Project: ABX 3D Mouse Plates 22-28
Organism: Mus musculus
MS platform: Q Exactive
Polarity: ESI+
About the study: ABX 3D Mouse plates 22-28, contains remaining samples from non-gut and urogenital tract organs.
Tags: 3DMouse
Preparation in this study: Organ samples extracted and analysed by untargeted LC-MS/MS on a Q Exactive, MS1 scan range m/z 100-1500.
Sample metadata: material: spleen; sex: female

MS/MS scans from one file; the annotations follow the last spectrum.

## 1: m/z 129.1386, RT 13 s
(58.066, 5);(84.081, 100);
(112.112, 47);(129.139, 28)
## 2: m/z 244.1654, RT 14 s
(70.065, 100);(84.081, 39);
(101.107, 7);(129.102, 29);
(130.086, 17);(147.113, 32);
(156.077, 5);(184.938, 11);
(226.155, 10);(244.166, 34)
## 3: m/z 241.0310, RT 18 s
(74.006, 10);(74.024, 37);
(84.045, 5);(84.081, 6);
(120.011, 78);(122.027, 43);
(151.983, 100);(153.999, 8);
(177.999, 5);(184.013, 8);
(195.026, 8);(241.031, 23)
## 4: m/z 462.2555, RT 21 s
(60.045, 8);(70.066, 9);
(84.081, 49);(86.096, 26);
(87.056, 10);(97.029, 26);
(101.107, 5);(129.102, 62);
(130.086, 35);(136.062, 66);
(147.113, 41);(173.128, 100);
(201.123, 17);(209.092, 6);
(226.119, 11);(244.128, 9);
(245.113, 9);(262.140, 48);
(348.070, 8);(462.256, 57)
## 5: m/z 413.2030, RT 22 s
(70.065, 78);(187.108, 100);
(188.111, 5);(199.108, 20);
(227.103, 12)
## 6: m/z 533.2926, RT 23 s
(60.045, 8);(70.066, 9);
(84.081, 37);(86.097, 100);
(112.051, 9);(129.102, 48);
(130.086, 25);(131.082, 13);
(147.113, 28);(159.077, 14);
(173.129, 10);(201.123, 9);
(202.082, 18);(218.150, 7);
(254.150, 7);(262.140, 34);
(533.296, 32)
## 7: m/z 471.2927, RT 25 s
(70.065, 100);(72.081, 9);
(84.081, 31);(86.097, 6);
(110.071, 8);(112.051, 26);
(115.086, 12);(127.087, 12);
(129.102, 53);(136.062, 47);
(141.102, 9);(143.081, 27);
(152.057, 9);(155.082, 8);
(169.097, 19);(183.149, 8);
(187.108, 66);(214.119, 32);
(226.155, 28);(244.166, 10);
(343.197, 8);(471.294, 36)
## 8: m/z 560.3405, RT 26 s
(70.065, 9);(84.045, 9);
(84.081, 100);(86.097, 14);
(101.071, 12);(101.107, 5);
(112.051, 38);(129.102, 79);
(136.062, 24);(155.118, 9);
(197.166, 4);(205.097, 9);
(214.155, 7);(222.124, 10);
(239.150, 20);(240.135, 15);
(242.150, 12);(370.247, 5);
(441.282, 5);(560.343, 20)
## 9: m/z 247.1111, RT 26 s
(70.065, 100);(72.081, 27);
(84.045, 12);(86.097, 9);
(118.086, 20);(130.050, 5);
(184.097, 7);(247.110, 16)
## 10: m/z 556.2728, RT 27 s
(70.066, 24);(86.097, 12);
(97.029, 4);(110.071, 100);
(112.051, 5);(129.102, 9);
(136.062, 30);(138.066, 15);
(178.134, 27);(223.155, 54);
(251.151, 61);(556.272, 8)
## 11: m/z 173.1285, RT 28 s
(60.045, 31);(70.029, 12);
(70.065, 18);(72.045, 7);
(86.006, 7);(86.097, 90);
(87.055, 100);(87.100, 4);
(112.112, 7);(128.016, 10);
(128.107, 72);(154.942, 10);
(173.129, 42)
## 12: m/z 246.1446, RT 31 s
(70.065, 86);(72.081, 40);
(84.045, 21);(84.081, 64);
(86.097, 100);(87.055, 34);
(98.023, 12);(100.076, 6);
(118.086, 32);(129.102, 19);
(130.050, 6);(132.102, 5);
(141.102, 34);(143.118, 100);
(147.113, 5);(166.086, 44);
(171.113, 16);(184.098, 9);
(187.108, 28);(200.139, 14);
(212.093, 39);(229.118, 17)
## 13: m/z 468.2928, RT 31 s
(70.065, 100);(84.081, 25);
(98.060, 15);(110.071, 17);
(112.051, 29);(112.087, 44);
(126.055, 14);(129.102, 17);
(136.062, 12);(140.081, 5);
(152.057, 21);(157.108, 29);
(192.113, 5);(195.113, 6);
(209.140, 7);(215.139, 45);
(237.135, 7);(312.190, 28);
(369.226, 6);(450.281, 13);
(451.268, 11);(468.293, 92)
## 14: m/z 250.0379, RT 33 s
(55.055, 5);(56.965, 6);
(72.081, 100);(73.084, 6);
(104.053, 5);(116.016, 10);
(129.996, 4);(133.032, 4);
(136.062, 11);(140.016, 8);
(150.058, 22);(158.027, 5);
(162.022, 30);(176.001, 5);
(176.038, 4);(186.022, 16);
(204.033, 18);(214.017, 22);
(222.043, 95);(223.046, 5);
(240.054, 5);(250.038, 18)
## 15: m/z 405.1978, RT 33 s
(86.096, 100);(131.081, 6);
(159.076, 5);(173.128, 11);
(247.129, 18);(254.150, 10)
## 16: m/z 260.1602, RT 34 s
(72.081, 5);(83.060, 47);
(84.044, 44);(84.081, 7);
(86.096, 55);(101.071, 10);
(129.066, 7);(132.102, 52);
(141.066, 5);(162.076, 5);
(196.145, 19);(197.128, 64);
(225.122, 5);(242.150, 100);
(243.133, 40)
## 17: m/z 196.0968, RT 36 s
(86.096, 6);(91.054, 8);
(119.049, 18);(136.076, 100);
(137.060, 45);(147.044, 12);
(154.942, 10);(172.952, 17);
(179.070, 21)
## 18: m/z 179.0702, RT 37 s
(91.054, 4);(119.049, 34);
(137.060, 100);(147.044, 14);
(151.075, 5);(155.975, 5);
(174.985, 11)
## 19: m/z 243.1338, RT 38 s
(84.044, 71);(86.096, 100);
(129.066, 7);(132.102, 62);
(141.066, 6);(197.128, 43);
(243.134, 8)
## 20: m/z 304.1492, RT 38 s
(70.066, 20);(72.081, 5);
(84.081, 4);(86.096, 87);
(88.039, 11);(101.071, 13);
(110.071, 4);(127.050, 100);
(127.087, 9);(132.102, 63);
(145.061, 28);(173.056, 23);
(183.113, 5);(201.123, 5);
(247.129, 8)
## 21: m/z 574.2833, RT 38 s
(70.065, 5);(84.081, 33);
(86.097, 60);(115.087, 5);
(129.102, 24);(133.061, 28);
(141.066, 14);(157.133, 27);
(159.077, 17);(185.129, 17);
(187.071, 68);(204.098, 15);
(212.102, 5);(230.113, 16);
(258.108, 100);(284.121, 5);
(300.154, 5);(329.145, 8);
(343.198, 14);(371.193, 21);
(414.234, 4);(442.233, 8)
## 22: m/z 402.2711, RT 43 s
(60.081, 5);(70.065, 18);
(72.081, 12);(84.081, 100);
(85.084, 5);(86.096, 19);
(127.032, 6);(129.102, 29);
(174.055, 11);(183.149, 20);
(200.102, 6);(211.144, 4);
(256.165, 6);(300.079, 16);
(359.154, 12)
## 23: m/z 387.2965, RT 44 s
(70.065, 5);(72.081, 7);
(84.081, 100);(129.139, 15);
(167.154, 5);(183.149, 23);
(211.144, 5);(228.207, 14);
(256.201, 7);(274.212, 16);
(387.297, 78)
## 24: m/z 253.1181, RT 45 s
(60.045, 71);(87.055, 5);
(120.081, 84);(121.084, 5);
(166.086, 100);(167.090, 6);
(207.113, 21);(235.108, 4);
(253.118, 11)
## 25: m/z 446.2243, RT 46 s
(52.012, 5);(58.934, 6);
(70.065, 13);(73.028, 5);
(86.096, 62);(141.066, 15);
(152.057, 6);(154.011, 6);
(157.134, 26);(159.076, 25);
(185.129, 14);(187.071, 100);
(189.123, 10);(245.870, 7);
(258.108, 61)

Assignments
1 (129.1386): Ion formula C7H17N2+; adduct and structure open. Possibly formed in the source.
2 (244.1654): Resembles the [M+H]+ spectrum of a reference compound (CCCC=CC(=O)NC(CCCCN)C(=O)O, m/z 243.1703); the precursor differs by +N -CH. Likely C11H21N3O3, observed as [M+H]+. Treat the relationship as a lead only.
3 (241.0310): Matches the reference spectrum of Cystine. Formula C6H12N2O4S2, ion [M+H]+, structure NC(CSSCC(N)C(=O)O)C(=O)O.
4 (462.2555): C19H36N5O8+; most likely C19H35N5O8 as [M+H]+. No structure assigned. Class: Polypeptides.
Candidates for C19H35N5O8 [M+H]+, with the chance of each: CC(C)CC(NC(=O)C(N)CO)C(=O)NC(CC(=O)O)C(=O)NC(CCCCN)C(=O)O (in silico): 0.08; CCC(C)C(NC(=O)C(N)CO)C(=O)NC(CC(=O)O)C(=O)NC(CCCCN)C(=O)O (in silico): 0.05; other: 0.87
5 (413.2030): C18H29N4O7+; most likely C18H28N4O7 as [M+H]+. No structure assigned.
Candidates for C18H28N4O7 [M+H]+, with the chance of each: CC(NC(=O)C1CCCN1C(=O)C(CCC(=O)O)NC(=O)C1CCCN1)C(=O)O (in silico): 0.20; other: 0.80
6 (533.2926): Ion formula C22H41N6O9+; adduct and structure open.
7 (471.2927): C21H39N6O6+; most likely C21H38N6O6 as [M+H]+. No structure assigned. Class: Polypeptides.
Candidates for C21H38N6O6 [M+H]+, with the chance of each: CC(NC(=O)C(CCCCN)NC(=O)C1CCCN1C(=O)CNC(=O)C(N)C(C)C)C(=O)O (in silico): 0.15; other: 0.85
8 (560.3405): C24H46N7O8+; most likely C24H45N7O8 as [M+H]+. No structure assigned. Class: Carboxylic acids and derivatives.
Candidates for C24H45N7O8 [M+H]+, with the chance of each: CC(C)CC(NC(=O)C(CCC(N)=O)NC(=O)C(N)CCCCN)C(=O)NC(C)C(=O)NC(C(=O)O)C(C)O (in silico): 0.12; other: 0.88
9 (247.1111): Ion formula C10H19N2O3S+; adduct and structure open.
10 (556.2728): Ion formula C23H38N7O9+; adduct and structure open.
11 (173.1285): Ion formula C8H17N2O2+; adduct and structure open.
12 (246.1446): C10H20N3O4+; most likely C10H19N3O4 as [M+H]+. No structure assigned. Class: Carboxylic acids and derivatives.
13 (468.2928): C21H38N7O5+; most likely C21H37N7O5 as [M+H]+. No structure assigned.
Candidates for C21H37N7O5 [M+H]+, with the chance of each: CC(C)C(NC(=O)C1CCCN1C(=O)C1CCCN1C(=O)C(N)CCCNC(=N)N)C(=O)O (in silico): 0.21; other: 0.79
14 (250.0379): Ion C8H12NO6S+; neutral C8H11NO6S, RDBE 4; structure open.
15 (405.1978): C16H29N4O8+; most likely C16H28N4O8 as [M+H]+. No structure assigned.
16 (260.1602): C11H22N3O4+; most likely C11H21N3O4 as [M+H]+. No structure assigned. Class: Carboxylic acids and derivatives.
Candidates for C11H21N3O4 [M+H]+, with the chance of each: Gln-Ile, CCC(C)C(NC(=O)C(N)CCC(N)=O)C(=O)O: 0.10; Gln-Leu, CC(C)CC(NC(=O)C(N)CCC(N)=O)C(=O)O: 0.06; other: 0.84
17 (196.0968): Formula C10H13NO3, ion [M+H]+. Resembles Tyrosine methyl ester (COC(=O)C(N)Cc1ccc(O)cc1) but not peak for peak; possibly an isomer.
18 (179.0702): Ion formula C10H11O3+; adduct and structure open. Co-elutes with 17, which gives this ion as a fragment: possibly formed in the source.
19 (243.1338): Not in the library, but it fragments like Pyroglutamylvaline (CC(C)C(NC(=O)C1CCC(=O)N1)C(=O)O) offset by +14.0157 = +CH2. Ion C11H19N2O4+, neutral C11H18N2O4. Probably one more CH2 (methylated form or homolog); the site is not known. Treat the relationship as a lead only.
20 (304.1492): C12H22N3O6+; most likely C12H21N3O6 as [M+H]+. No structure assigned.
Candidates for C12H21N3O6 [M+H]+, with the chance of each: Gly-Asp-Leu, CC(C)CC(NC(=O)C(CC(=O)O)NC(=O)CN)C(=O)O: 0.11; Gly-Asp-Ile, CCC(C)C(NC(=O)C(CC(=O)O)NC(=O)CN)C(=O)O: 0.11; other: 0.78
21 (574.2833): C23H40N7O10+; most likely C23H39N7O10 as [M+H]+. No structure assigned.
22 (402.2711): C18H36N5O5+; most likely C18H35N5O5 as [M+H]+. No structure assigned.
23 (387.2965): C19H39N4O4+; most likely C19H38N4O4 as [M+H]+. No structure assigned.
24 (253.1181): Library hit: Ser-phe; C12H16N2O4; [M+H]+; NC(CO)C(=O)NC(Cc1ccccc1)C(=O)O.
25 (446.2243): C18H32N5O8+; most likely C18H31N5O8 as [M+H]+. No structure assigned.
